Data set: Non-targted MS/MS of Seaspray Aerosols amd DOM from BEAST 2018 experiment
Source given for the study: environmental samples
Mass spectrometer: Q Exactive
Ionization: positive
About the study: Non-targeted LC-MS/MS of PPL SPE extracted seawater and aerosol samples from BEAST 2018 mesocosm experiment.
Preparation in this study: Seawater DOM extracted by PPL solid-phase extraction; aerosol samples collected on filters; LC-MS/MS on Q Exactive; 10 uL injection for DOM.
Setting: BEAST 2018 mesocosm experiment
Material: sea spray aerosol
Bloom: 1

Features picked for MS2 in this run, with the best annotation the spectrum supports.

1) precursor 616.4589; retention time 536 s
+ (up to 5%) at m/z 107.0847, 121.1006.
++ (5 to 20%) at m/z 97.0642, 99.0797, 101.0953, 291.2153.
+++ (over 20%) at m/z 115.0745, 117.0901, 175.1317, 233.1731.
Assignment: [M+NH4]+ of C30H62O11: PPG (10), CC(O)COC(C)COC(C)COC(C)COC(C)COC(C)COC(C)COC(C)COC(C)COC(C)CO, or an isomer much like it. Estimated probability 0.93.
Chance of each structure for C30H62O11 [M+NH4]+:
  PPG (10), CC(O)COC(C)COC(C)COC(C)COC(C)COC(C)COC(C)COC(C)COC(C)COC(C)CO 47%
  CC(O)COC(C)COC(C)COC(C)COC(C)COCC(C)OCC(C)OCC(C)OCC(C)OCC(C)O 10%
  none of these 43%
Peak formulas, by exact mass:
  97.0642 = C6H9O+
  99.0797 = C6H11O+
  101.0953 = C6H13O+
  107.0847 = C8H11+
  115.0745 = C6H11O2+
  117.0901 = C6H13O2+
  121.1006 = C9H13+
  175.1317 = C9H19O3+
  233.1731 = C12H25O4+
  291.2153 = C15H31O5+

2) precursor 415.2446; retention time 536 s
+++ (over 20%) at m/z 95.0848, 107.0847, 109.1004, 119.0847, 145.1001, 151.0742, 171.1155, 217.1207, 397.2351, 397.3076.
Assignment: Ion formula C25H35O5+; adduct and structure open. Estimated probability 1.00.
Peak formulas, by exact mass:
  95.0848 = C7H11+
  107.0847 = C8H11+
  109.1004 = C8H13+
  119.0847 = C9H11+
  145.1001 = C11H13+
  151.0742 = C9H11O2+
  171.1155 = C13H15+
  217.1207 = C14H17O2+
  397.2351 = C25H33O4+ (H2O lost)

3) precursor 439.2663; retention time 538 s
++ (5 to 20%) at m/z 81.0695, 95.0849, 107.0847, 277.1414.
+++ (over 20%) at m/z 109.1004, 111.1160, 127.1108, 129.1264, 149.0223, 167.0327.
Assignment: Likely formula C24H38O7 ([M+H]+, ion C24H39O7+). Estimated probability 0.97.
Peak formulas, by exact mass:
  81.0695 = C6H9+
  95.0849 = C7H11+
  107.0847 = C8H11+
  109.1004 = C8H13+
  111.1160 = C8H15+
  127.1108 = C8H15O+
  129.1264 = C8H17O+
  149.0223 = C8H5O3+
  167.0327 = C8H7O4+
  277.1414 = C16H21O4+

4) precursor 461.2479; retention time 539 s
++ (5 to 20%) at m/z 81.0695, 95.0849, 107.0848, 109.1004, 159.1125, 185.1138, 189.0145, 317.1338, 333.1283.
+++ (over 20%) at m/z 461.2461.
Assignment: Likely formula C24H38O7 ([M+Na]+, ion C24H38NaO7+). Estimated probability 0.97.
Peak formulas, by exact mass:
  81.0695 = C6H9+
  95.0849 = C7H11+
  107.0848 = C8H11+
  109.1004 = C8H13+
  185.1138 = C8H18NaO3+
  189.0145 = C8H6NaO4+
  317.1338 = C16H22NaO5+
  333.1283 = C16H22NaO6+
  461.2461 = precursor

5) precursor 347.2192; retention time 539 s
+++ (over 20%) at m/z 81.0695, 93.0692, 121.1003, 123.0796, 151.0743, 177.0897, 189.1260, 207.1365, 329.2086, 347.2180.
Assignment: Ion formula C21H31O4+; adduct and structure open. Estimated probability 1.00.
Peak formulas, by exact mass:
  81.0695 = C6H9+
  93.0692 = C7H9+
  121.1003 = C9H13+
  123.0796 = C8H11O+
  151.0743 = C9H11O2+
  177.0897 = C11H13O2+
  189.1260 = C13H17O+
  207.1365 = C13H19O2+
  329.2086 = C21H29O3+ (H2O lost)
  347.2180 = precursor

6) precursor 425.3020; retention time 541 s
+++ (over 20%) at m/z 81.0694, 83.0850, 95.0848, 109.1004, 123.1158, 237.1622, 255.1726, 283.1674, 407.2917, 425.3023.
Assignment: Ion formula C28H41O3+; adduct and structure open. Estimated probability 1.00.
Peak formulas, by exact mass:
  81.0694 = C6H9+
  83.0850 = C6H11+
  95.0848 = C7H11+
  109.1004 = C8H13+
  123.1158 = C9H15+
  237.1622 = C18H21+
  255.1726 = C18H23O+
  283.1674 = C19H23O2+
  407.2917 = C28H39O2+ (H2O lost)
  425.3023 = precursor

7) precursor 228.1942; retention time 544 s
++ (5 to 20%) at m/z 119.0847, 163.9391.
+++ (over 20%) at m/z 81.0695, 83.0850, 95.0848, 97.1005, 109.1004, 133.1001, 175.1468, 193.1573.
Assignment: Ion formula C13H26NO2+; adduct and structure open. Estimated probability 1.00.
Peak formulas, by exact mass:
  81.0695 = C6H9+
  83.0850 = C6H11+
  95.0848 = C7H11+
  97.1005 = C7H13+
  109.1004 = C8H13+
  119.0847 = C9H11+
  133.1001 = C10H13+ (C3H13NO2 lost)
  175.1468 = C13H19+ (2 H2O + NH3 lost)
  193.1573 = C13H21O+ (H2O + NH3 lost)

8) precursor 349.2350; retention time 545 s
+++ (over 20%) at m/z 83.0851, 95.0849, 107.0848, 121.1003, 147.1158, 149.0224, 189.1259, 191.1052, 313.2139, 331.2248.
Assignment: Ion formula C21H33O4+; adduct and structure open. Estimated probability 1.00.
Peak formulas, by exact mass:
  83.0851 = C6H11+
  95.0849 = C7H11+
  107.0848 = C8H11+
  121.1003 = C9H13+
  147.1158 = C11H15+
  149.0224 = C8H5O3+
  189.1259 = C13H17O+
  191.1052 = C12H15O2+
  313.2139 = C21H29O2+ (2 H2O lost)
  331.2248 = C21H31O3+ (H2O lost)

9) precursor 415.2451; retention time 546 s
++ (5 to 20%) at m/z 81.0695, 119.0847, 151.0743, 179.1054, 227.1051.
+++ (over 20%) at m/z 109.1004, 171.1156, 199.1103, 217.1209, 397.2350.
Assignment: Ion formula C25H35O5+; adduct and structure open. Likely class: Prenol lipids. Estimated probability 1.00.
Peak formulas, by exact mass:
  81.0695 = C6H9+
  109.1004 = C8H13+
  119.0847 = C9H11+
  151.0743 = C9H11O2+
  171.1156 = C13H15+
  179.1054 = C11H15O2+
  199.1103 = C14H15O+
  217.1209 = C14H17O2+
  227.1051 = C15H15O2+
  397.2350 = C25H33O4+ (H2O lost)

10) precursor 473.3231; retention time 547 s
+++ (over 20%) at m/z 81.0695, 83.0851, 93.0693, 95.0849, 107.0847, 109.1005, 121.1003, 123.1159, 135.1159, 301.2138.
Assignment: Ion formula C29H45O5+; adduct and structure open. Estimated probability 1.00.
Peak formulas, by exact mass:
  81.0695 = C6H9+
  83.0851 = C6H11+
  93.0693 = C7H9+
  95.0849 = C7H11+
  107.0847 = C8H11+
  109.1005 = C8H13+
  121.1003 = C9H13+
  123.1159 = C9H15+
  135.1159 = C10H15+
  301.2138 = C20H29O2+

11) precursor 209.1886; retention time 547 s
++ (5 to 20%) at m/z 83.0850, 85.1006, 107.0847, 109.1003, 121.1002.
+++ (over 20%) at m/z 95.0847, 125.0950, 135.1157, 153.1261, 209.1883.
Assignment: Ion formula C14H25O+; adduct and structure open. Estimated probability 1.00.
Chance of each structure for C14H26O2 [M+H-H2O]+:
  2,4,7,9-Tetramethyl-5-decyne-4,7-diol, CC(C)CC(C)(O)C#CC(C)(O)CC(C)C 30%
  none of these 70%
Peak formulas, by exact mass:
  83.0850 = C6H11+
  85.1006 = C6H13+
  95.0847 = C7H11+
  107.0847 = C8H11+
  109.1003 = C8H13+
  121.1002 = C9H13+ (C5H12O lost)
  125.0950 = C8H13O+ (C6H12 lost)
  135.1157 = C10H15+ (C4H10O lost)
  153.1261 = C10H17O+ (C4H8 lost)
  209.1883 = precursor

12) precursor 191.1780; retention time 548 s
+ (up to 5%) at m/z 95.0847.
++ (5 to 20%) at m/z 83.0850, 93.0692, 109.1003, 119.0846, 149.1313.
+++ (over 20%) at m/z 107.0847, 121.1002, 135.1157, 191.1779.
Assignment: Ion formula C14H23+; adduct and structure open. Estimated probability 1.00.
Peak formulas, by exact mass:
  83.0850 = C6H11+
  93.0692 = C7H9+ (C7H14 lost)
  95.0847 = C7H11+ (C7H12 lost)
  107.0847 = C8H11+ (C6H12 lost)
  109.1003 = C8H13+ (C6H10 lost)
  119.0846 = C9H11+ (C5H12 lost)
  121.1002 = C9H13+ (C5H10 lost)
  135.1157 = C10H15+ (C4H8 lost)
  149.1313 = C11H17+ (C3H6 lost)
  191.1779 = precursor

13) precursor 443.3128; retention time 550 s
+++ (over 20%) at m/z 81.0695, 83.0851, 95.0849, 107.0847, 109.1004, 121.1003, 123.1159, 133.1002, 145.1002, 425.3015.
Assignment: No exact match. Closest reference: Bufalin, CC12CCC(O)CC1CCC1C2CCC2(C)C(c3ccc(=O)oc3)CCC12O ([M+H]+ 387.2530), shifted by +56.0626 (+C4H8). Ion C28H43O4+, neutral C28H42O4. The formula is firmer than the structure.
Peak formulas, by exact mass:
  81.0695 = C6H9+
  83.0851 = C6H11+
  95.0849 = C7H11+
  107.0847 = C8H11+
  109.1004 = C8H13+
  121.1003 = C9H13+
  123.1159 = C9H15+
  133.1002 = C10H13+
  145.1002 = C11H13+
  425.3015 = C28H41O3+ (H2O lost)

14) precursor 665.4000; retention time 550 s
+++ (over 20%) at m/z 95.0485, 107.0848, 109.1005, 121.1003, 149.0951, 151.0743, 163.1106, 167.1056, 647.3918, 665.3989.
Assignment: Best formula C40H56O8 as [M+H]+; not identified further.
Peak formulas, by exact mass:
  95.0485 = C6H7O+
  107.0848 = C8H11+
  109.1005 = C8H13+
  121.1003 = C9H13+
  149.0951 = C10H13O+
  151.0743 = C9H11O2+
  163.1106 = C11H15O+
  167.1056 = C10H15O2+
  647.3918 = C40H55O7+ (H2O lost)
  665.3989 = precursor

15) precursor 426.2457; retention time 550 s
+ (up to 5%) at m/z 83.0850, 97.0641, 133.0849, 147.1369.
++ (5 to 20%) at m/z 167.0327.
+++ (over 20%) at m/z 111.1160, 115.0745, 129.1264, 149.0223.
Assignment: Ion formula C22H36NO7+; adduct and structure open. Estimated probability 0.96.
Peak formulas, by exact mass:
  111.1160 = C8H15+
  115.0745 = C6H11O2+
  129.1264 = C8H17O+
  149.0223 = C8H5O3+
  167.0327 = C8H7O4+

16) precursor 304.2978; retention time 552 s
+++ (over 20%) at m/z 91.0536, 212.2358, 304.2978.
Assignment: [M]+ of C21H38N: Benzododecinium, CCCCCCCCCCCC[N+](C)(C)Cc1ccccc1, or an isomer much like it. Estimated probability 0.97.
Chance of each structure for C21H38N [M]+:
  Benzododecinium, CCCCCCCCCCCC[N+](C)(C)Cc1ccccc1 97%
  none of these 3%
Peak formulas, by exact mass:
  91.0536 = C7H7+
  212.2358 = C14H30N+ (C7H8 lost)
  304.2978 = precursor

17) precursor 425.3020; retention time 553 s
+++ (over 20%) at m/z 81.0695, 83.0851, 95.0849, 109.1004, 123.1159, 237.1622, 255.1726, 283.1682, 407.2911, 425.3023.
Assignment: Ion formula C28H41O3+; adduct and structure open. Estimated probability 1.00.
Peak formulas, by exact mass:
  81.0695 = C6H9+
  83.0851 = C6H11+
  95.0849 = C7H11+
  109.1004 = C8H13+
  123.1159 = C9H15+
  237.1622 = C18H21+
  255.1726 = C18H23O+
  283.1682 = C19H23O2+
  407.2911 = C28H39O2+ (H2O lost)
  425.3023 = precursor

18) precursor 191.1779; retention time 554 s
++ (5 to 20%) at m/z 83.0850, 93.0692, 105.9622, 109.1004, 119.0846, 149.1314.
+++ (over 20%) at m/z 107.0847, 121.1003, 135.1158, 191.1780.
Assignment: Ion formula C14H23+; adduct and structure open. Estimated probability 1.00.
Peak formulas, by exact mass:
  83.0850 = C6H11+
  93.0692 = C7H9+ (C7H14 lost)
  107.0847 = C8H11+ (C6H12 lost)
  109.1004 = C8H13+ (C6H10 lost)
  119.0846 = C9H11+ (C5H12 lost)
  121.1003 = C9H13+ (C5H10 lost)
  135.1158 = C10H15+ (C4H8 lost)
  149.1314 = C11H17+ (C3H6 lost)
  191.1780 = precursor

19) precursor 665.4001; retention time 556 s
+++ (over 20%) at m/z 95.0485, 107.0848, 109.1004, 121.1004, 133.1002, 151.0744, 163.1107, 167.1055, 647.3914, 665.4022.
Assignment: Formula C40H56O8 ([M+H]+), rings plus double bonds: 13. No structure assigned.
Peak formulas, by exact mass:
  95.0485 = C6H7O+
  107.0848 = C8H11+
  109.1004 = C8H13+
  121.1004 = C9H13+
  133.1002 = C10H13+
  151.0744 = C9H11O2+
  163.1107 = C11H15O+
  167.1055 = C10H15O2+
  647.3914 = C40H55O7+ (H2O lost)
  665.4022 = precursor

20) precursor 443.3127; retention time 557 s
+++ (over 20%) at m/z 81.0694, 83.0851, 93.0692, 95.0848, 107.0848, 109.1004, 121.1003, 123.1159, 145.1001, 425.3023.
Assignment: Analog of Bufalin (CC12CCC(O)CC1CCC1C2CCC2(C)C(c3ccc(=O)oc3)CCC12O); mass difference +56.0626, +C4H8. Likely C28H42O4, observed as [M+H]+. Treat the relationship as a lead only.
Peak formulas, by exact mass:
  81.0694 = C6H9+
  83.0851 = C6H11+
  93.0692 = C7H9+
  95.0848 = C7H11+
  107.0848 = C8H11+
  109.1004 = C8H13+
  121.1003 = C9H13+
  123.1159 = C9H15+
  145.1001 = C11H13+
  425.3023 = C28H41O3+ (H2O lost)

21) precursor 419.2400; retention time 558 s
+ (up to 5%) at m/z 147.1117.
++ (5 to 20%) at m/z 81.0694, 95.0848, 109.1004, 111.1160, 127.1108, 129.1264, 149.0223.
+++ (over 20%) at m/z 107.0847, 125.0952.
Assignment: Tentative composition C24H35O6+. Estimated probability 0.85.
Peak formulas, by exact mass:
  81.0694 = C6H9+
  95.0848 = C7H11+
  107.0847 = C8H11+
  109.1004 = C8H13+
  111.1160 = C8H15+
  125.0952 = C8H13O+
  127.1108 = C8H15O+
  129.1264 = C8H17O+
  149.0223 = C8H5O3+

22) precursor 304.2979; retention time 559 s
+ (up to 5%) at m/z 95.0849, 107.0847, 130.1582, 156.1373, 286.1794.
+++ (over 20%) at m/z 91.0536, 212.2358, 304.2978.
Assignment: Ion formula C21H38N+; adduct and structure open. Likely class: Benzene and substituted derivatives. Estimated probability 1.00.
Peak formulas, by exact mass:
  91.0536 = C7H7+
  212.2358 = C14H30N+ (C7H8 lost)
  304.2978 = precursor

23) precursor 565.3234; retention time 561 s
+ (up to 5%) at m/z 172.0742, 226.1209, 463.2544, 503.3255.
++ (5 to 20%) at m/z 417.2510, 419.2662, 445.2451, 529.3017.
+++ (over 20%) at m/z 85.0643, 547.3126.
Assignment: Ion formula C33H45N2O6+; adduct and structure open. Estimated probability 0.97.
Peak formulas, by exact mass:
  85.0643 = C5H9O+
  417.2510 = C27H33N2O2+
  419.2662 = C27H35N2O2+
  445.2451 = C28H33N2O3+
  529.3017 = C33H41N2O4+ (2 H2O lost)
  547.3126 = C33H43N2O5+ (H2O lost)

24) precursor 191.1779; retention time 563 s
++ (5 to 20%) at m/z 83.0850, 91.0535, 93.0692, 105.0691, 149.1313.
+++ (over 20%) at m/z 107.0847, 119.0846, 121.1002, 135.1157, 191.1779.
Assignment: Ion formula C14H23+; adduct and structure open. May be an in-source fragment. Estimated probability 1.00.
Peak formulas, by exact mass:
  83.0850 = C6H11+
  91.0535 = C7H7+
  93.0692 = C7H9+ (C7H14 lost)
  105.0691 = C8H9+ (C6H14 lost)
  107.0847 = C8H11+ (C6H12 lost)
  119.0846 = C9H11+ (C5H12 lost)
  121.1002 = C9H13+ (C5H10 lost)
  135.1157 = C10H15+ (C4H8 lost)
  149.1313 = C11H17+ (C3H6 lost)
  191.1779 = precursor

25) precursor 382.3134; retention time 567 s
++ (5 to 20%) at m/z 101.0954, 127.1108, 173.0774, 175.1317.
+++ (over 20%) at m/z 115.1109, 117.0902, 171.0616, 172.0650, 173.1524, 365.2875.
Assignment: Likely formula C19H40O6 ([M+NH4]+, ion C19H44NO6+). Estimated probability 0.98.
Peak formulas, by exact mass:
  101.0954 = C6H13O+
  115.1109 = C7H15O+
  117.0902 = C6H13O2+
  127.1108 = C8H15O+
  173.1524 = C10H21O2+
  175.1317 = C9H19O3+
  365.2875 = C19H41O6+ (NH3 lost)

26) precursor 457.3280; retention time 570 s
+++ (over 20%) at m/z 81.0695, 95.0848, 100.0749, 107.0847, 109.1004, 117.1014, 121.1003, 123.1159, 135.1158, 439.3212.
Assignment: Ion formula C29H45O4+; adduct and structure open. Estimated probability 0.99.
Peak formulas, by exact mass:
  81.0695 = C6H9+
  95.0848 = C7H11+
  107.0847 = C8H11+
  109.1004 = C8H13+
  121.1003 = C9H13+
  123.1159 = C9H15+
  135.1158 = C10H15+

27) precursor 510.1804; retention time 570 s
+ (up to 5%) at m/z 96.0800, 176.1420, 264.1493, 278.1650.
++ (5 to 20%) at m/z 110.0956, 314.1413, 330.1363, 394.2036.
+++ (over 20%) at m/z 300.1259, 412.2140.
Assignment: Unknown.

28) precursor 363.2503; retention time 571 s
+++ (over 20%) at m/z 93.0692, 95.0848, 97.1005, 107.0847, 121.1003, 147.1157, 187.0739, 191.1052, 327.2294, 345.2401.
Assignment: Ion formula C22H35O4+; adduct and structure open. Estimated probability 1.00.
Peak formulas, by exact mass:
  93.0692 = C7H9+
  95.0848 = C7H11+
  97.1005 = C7H13+
  107.0847 = C8H11+
  121.1003 = C9H13+
  147.1157 = C11H15+
  187.0739 = C12H11O2+
  191.1052 = C12H15O2+
  327.2294 = C22H31O2+ (2 H2O lost)
  345.2401 = C22H33O3+ (H2O lost)

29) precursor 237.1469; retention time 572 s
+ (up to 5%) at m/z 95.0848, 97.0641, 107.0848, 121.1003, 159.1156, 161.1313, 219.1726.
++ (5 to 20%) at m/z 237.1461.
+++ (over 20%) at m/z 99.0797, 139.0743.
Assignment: Ion formula C14H21O3+; adduct and structure open. Estimated probability 0.99.
Peak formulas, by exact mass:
  99.0797 = C6H11O+
  139.0743 = C8H11O2+ (C6H10O lost)
  237.1461 = precursor

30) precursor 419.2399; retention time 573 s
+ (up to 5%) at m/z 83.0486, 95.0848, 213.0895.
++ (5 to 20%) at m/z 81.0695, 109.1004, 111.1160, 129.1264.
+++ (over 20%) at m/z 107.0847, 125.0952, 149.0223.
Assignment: Tentative composition C24H35O6+. Estimated probability 0.85.
Peak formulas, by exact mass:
  81.0695 = C6H9+
  95.0848 = C7H11+
  107.0847 = C8H11+
  109.1004 = C8H13+
  111.1160 = C8H15+
  125.0952 = C8H13O+
  129.1264 = C8H17O+
  149.0223 = C8H5O3+

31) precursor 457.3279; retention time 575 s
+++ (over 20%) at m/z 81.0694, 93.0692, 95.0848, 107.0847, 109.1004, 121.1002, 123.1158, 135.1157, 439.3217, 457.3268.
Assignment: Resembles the [M+H]+ spectrum of Ergosterol peroxide (CC(C)C(C)C=CC(C)C1CCC2C1(C)CCC1C23C=CC2(CC(O)CCC12C)OO3, m/z 429.3363); the precursor differs by +CO. Formula C29H44O4, [M+H]+. The scaffold is a hypothesis.
Peak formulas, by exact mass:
  81.0694 = C6H9+
  93.0692 = C7H9+
  95.0848 = C7H11+
  107.0847 = C8H11+
  109.1004 = C8H13+
  121.1002 = C9H13+
  123.1158 = C9H15+
  135.1157 = C10H15+
  457.3268 = precursor

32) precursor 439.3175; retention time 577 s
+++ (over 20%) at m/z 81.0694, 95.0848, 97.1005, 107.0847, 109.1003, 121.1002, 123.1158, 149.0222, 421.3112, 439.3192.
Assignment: Ion formula C29H43O3+; adduct and structure open. Estimated probability 0.98. Co-elutes with 31, which gives this ion as a fragment: possibly formed in the source.
Peak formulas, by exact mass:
  81.0694 = C6H9+
  95.0848 = C7H11+
  97.1005 = C7H13+
  107.0847 = C8H11+
  109.1003 = C8H13+
  121.1002 = C9H13+
  123.1158 = C9H15+
  149.0222 = C8H5O3+
  439.3192 = precursor

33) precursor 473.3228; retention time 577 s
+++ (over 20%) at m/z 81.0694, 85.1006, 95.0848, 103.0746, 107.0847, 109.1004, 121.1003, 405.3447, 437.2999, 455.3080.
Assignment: Ion formula C29H45O5+; adduct and structure open. Estimated probability 0.98.
Peak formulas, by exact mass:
  81.0694 = C6H9+
  85.1006 = C6H13+
  95.0848 = C7H11+
  103.0746 = C5H11O2+
  107.0847 = C8H11+
  109.1004 = C8H13+
  121.1003 = C9H13+

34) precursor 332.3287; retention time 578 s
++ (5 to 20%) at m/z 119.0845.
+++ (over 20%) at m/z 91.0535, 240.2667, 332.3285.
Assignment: Ion formula C23H42N+; adduct and structure open. Likely class: Benzene and substituted derivatives. Estimated probability 1.00.
Peak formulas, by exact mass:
  91.0535 = C7H7+
  119.0845 = C9H11+
  240.2667 = C16H34N+ (C7H8 lost)
  332.3285 = precursor

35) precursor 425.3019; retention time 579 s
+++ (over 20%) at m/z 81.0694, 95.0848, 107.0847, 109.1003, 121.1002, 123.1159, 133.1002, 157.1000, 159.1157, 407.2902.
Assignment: Ion formula C28H41O3+; adduct and structure open. Estimated probability 1.00.
Peak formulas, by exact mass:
  81.0694 = C6H9+
  95.0848 = C7H11+
  107.0847 = C8H11+
  109.1003 = C8H13+
  121.1002 = C9H13+
  123.1159 = C9H15+
  133.1002 = C10H13+
  157.1000 = C12H13+
  159.1157 = C12H15+

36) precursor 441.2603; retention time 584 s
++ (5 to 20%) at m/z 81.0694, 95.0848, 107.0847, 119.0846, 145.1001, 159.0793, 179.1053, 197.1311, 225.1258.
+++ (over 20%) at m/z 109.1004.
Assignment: Tentative composition C27H37O5+. Estimated probability 0.82.
Peak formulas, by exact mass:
  81.0694 = C6H9+
  95.0848 = C7H11+
  107.0847 = C8H11+
  109.1004 = C8H13+
  119.0846 = C9H11+
  145.1001 = C11H13+
  159.0793 = C11H11O+
  179.1053 = C11H15O2+
  197.1311 = C15H17+
  225.1258 = C16H17O+

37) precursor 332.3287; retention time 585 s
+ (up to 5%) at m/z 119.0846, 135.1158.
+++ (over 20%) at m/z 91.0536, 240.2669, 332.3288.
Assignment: Ion formula C23H42N+; adduct and structure open. Likely class: Benzene and substituted derivatives. Estimated probability 1.00.
Peak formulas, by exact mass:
  91.0536 = C7H7+
  119.0846 = C9H11+
  240.2669 = C16H34N+ (C7H8 lost)
  332.3288 = precursor

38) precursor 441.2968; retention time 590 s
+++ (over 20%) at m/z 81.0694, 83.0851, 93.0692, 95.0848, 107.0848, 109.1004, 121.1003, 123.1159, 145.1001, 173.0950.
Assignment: Ion formula C28H41O4+; adduct and structure open. Estimated probability 0.98.
Peak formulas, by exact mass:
  81.0694 = C6H9+
  83.0851 = C6H11+
  93.0692 = C7H9+
  95.0848 = C7H11+
  107.0848 = C8H11+
  109.1004 = C8H13+
  121.1003 = C9H13+
  123.1159 = C9H15+
  145.1001 = C11H13+
  173.0950 = C12H13O+
